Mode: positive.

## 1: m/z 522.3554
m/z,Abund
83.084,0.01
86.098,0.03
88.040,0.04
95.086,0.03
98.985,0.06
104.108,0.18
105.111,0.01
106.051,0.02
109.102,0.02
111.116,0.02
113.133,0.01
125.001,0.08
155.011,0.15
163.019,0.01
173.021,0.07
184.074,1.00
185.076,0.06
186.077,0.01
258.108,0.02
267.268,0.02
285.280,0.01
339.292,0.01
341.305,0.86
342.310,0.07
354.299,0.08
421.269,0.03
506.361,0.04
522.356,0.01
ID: Fragments are those of a lysophosphatidylcholine. Mass fits LPC 18:1, C26H52NO7P, as [M+H]+. Double-bond position and branching are not determined. RT 454 s.
Annotated peaks: 522.356 = C26H53NO7P+ (precursor) | 341.305 = C21H41O3+ (loss of C5H12NO4P) | 184.074 = C5H15NO4P+ | 173.021 = C3H10O6P+ | 155.011 = C3H8O5P+ | 104.108 = C5H14NO+ | 98.985 = H4O4P+ | 88.040 = C3H6NO2+

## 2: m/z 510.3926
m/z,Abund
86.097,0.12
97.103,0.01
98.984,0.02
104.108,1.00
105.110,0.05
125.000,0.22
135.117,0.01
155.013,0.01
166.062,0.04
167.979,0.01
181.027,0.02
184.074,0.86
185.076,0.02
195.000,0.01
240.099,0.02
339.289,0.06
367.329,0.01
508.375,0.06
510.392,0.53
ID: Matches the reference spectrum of LPC O-18:0: C26H56NO6P, ion [M+H]+. Belongs to ether lysophosphatidylcholine. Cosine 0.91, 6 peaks. RT 457 s.
Annotated peaks: 510.392 = C26H57NO6P+ (precursor) | 184.074 = C5H15NO4P+ | 166.062 = C5H13NO3P+ | 125.000 = C2H6O4P+ | 104.108 = C5H14NO+ | 98.984 = H4O4P+ | 86.097 = C5H12N+

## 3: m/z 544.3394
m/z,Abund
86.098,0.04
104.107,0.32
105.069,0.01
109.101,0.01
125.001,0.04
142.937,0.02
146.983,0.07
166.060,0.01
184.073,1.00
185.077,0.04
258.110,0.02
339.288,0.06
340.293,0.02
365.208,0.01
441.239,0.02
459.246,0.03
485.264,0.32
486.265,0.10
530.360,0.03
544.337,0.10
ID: Ion formula C26H52NNaO7P+; adduct and structure open. RT 424 s.
Annotated peaks: 544.337 = C26H52NNaO7P+ (precursor) | 485.264 = C23H43NaO7P+ (loss of C3H9N) | 339.288 = C19H40NaO3+ | 146.983 = C2H5NaO4P+ | 104.107 = C5H14NO+

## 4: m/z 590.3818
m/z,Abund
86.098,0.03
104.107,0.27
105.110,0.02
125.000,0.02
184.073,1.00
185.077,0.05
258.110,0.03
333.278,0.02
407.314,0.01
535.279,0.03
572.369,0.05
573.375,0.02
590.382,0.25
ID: C30H57NO8P+; most likely C30H56NO8P as [M+H]+. No structure assigned. Likely class: Glycerophospholipids. RT 427 s.
Annotated peaks: 590.382 = C30H57NO8P+ (precursor) | 184.073 = C5H15NO4P+ | 104.107 = C5H14NO+
Chance of each structure for C30H56NO8P [M+H]+: CCCCCc1oc(CCCCCCCCCCC(=O)OCC(O)COP(=O)([O-])OCC[N+](C)(C)C)c(C)c1C (in silico) (0.13) | CCCCCc1oc(CCCCCCCCCCC(=O)OC(CO)COP(=O)([O-])OCC[N+](C)(C)C)c(C)c1C (in silico) (0.07) | none of these (0.80)

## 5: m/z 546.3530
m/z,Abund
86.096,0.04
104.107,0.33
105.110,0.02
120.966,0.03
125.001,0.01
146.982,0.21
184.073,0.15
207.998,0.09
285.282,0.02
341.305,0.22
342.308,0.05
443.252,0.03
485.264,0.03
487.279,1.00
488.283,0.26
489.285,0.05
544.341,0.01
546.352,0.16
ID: LPC 18:0, C26H54NO7P, [M+Na]+ (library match). Compound class: lysophosphatidylcholine. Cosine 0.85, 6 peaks. RT 440 s.
Annotated peaks: 546.352 = C26H54NNaO7P+ (precursor) | 487.279 = C23H45NaO7P+ (loss of C3H9N) | 341.305 = C21H41O3+ | 146.982 = C2H5NaO4P+ | 104.107 = C5H14NO+

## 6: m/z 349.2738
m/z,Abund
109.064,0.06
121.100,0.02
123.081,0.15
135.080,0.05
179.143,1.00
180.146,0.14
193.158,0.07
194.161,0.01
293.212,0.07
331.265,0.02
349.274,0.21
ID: C22H37O3+; most likely C22H36O3 as [M+H]+. No structure assigned. RT 448 s.
Annotated peaks: 349.274 = C22H37O3+ (precursor) | 293.212 = C18H29O3+ (loss of C4H8) | 193.158 = C13H21O+ (loss of C9H16O2) | 179.143 = C12H19O+ (loss of C10H18O2) | 123.081 = C8H11O+ | 109.064 = C7H9O+
Chance of each structure for C22H36O3 [M+H]+: 12,15-Epoxy-13,14-dimethyleicosa-10,12,14-trienoic acid, CCCCCc1oc(C=CCCCCCCCCC(=O)O)c(C)c1C (0.50) | 10-(4-octylfuran-3-yl)dec-8-enoic acid, CCCCCCCCc1cocc1CC=CCCCCCCC(=O)O (0.04) | none of these (0.46)

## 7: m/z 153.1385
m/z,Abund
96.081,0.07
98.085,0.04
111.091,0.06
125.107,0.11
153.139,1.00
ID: Ion formula C9H17N2+; adduct and structure open. Likely class: Azepanes. RT 655 s.
Annotated peaks: 153.139 = C9H17N2+ (precursor) | 125.107 = C7H13N2+ (loss of C2H4) | 111.091 = C6H11N2+ (loss of C3H6) | 96.081 = C6H10N+ (loss of C3H7N)

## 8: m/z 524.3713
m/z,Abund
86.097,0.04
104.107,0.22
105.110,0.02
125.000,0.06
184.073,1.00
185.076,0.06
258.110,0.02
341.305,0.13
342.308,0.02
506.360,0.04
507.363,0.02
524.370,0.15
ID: Fragments are those of a lysophosphatidylcholine. Mass fits LPC 18:0, C26H54NO7P, as [M+H]+. The spectrum gives chain length, not branching or attachment site. RT 439 s.
Annotated peaks: 524.370 = C26H55NO7P+ (precursor) | 506.360 = C26H53NO6P+ (loss of H2O) | 341.305 = C21H41O3+ (loss of C5H14NO4P) | 184.073 = C5H15NO4P+ | 125.000 = C2H6O4P+ | 104.107 = C5H14NO+ | 86.097 = C5H12N+

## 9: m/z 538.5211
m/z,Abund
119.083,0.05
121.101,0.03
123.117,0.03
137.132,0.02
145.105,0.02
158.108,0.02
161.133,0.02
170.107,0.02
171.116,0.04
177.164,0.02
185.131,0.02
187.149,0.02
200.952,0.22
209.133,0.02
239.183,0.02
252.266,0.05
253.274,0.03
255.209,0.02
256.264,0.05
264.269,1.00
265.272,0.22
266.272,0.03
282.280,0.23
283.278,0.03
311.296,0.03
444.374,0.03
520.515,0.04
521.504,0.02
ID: Cer 18:1;O2/16:0, C34H67NO3, [M+H]+; ceramide by its class-specific fragments. RT 671 s.
Annotated peaks: 282.280 = C18H36NO+ | 264.269 = C18H34N+ | 256.264 = C16H34NO+ | 171.116 = C13H15+

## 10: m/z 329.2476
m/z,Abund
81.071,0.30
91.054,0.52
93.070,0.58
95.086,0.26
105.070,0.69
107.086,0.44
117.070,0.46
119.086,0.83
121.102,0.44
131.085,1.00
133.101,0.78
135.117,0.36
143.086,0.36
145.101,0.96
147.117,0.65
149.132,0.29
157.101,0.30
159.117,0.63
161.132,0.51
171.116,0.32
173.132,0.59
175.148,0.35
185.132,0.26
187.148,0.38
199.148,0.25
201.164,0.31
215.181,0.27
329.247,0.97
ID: Ion formula C22H33O2+; adduct and structure open. RT 487 s.
Annotated peaks: 329.247 = C22H33O2+ (precursor) | 215.181 = C16H23+ (loss of C6H10O2) | 201.164 = C15H21+ (loss of C7H12O2) | 199.148 = C15H19+ (loss of C7H14O2) | 187.148 = C14H19+ (loss of C8H14O2) | 185.132 = C14H17+ (loss of C8H16O2) | 175.148 = C13H19+ (loss of C9H14O2) | 173.132 = C13H17+ (loss of C9H16O2) | 171.116 = C13H15+ (loss of C9H18O2) | 161.132 = C12H17+ (loss of C10H16O2) | 159.117 = C12H15+ (loss of C10H18O2) | 157.101 = C12H13+ (loss of C10H20O2) | 149.132 = C11H17+ (loss of C11H16O2) | 147.117 = C11H15+ (loss of C11H18O2) | 145.101 = C11H13+ (loss of C11H20O2) | 143.086 = C11H11+ (loss of C11H22O2) | 135.117 = C10H15+ (loss of C12H18O2) | 133.101 = C10H13+ (loss of C12H20O2) | 131.085 = C10H11+ (loss of C12H22O2) | 121.102 = C9H13+ | 119.086 = C9H11+ | 117.070 = C9H9+ | 107.086 = C8H11+ | 105.070 = C8H9+ | 95.086 = C7H11+ | 93.070 = C7H9+ | 91.054 = C7H7+

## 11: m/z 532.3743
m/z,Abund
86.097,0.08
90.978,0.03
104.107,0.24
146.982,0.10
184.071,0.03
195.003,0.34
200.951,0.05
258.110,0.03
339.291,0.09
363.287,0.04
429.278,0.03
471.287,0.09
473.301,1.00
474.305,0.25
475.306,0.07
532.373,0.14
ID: Level 3: C26H56NO6P | [M+Na]+ | LPC O-18:0 or isomer. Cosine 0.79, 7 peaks. RT 456 s.
Annotated peaks: 532.373 = C26H56NNaO6P+ (precursor) | 473.301 = C23H47NaO6P+ (loss of C3H9N) | 146.982 = C2H5NaO4P+ | 104.107 = C5H14NO+ | 86.097 = C5H12N+

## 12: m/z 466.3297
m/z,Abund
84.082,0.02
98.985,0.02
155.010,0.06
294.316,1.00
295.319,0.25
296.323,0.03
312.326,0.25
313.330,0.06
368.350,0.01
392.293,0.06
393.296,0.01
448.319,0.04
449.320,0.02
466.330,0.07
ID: C23H49NO6P+; most likely C23H48NO6P as [M+H]+. No structure assigned. Likely class: Glycerophospholipids. RT 444 s.
Annotated peaks: 466.330 = C23H49NO6P+ (precursor) | 392.293 = C20H43NO4P+ (loss of C3H6O2) | 312.326 = C20H42NO+ (loss of C3H7O5P) | 294.316 = C20H40N+ (loss of C3H9O6P) | 155.010 = C3H8O5P+
Chance of each structure for C23H48NO6P [M+H]+: CCCCCCCCC=CCCCCCCCCNCCOP(=O)(O)OCC(O)CO (in silico) (0.09) | none of these (0.91)

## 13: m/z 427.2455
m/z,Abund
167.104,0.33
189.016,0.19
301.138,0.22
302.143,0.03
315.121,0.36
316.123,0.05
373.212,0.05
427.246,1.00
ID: C24H36NaO5+; most likely C24H36O5 as [M+Na]+. No structure assigned. RT 489 s.
Annotated peaks: 427.246 = C24H36NaO5+ (precursor) | 315.121 = C16H20NaO5+ (loss of C8H16) | 189.016 = C8H6NaO4+ | 167.104 = C8H16NaO2+
Chance of each structure for C24H36O5 [M+Na]+: CCCCC(CC)COC(=O)c1ccccc1C(=O)OCC(CC)CCC(C)=O (in silico) (0.08) | 2-O-octanoyl 1-O-octyl benzene-1,2-dicarboxylate, CCCCCCCCOC(=O)c1ccccc1C(=O)OC(=O)CCCCCCC (0.05) | none of these (0.87)

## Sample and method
Sample origin: Kyphosus hawaiiensis
Mass spectrometer: maXis
Preparation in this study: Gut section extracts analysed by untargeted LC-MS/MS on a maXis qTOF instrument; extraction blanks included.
Sample: setting: farmed; material: pyloric caeca; treatment: mixed Sargassum and Gracilaria diet
Data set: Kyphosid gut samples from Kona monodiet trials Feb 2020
Keywords: fish, seaweed, digestion, metabolomics
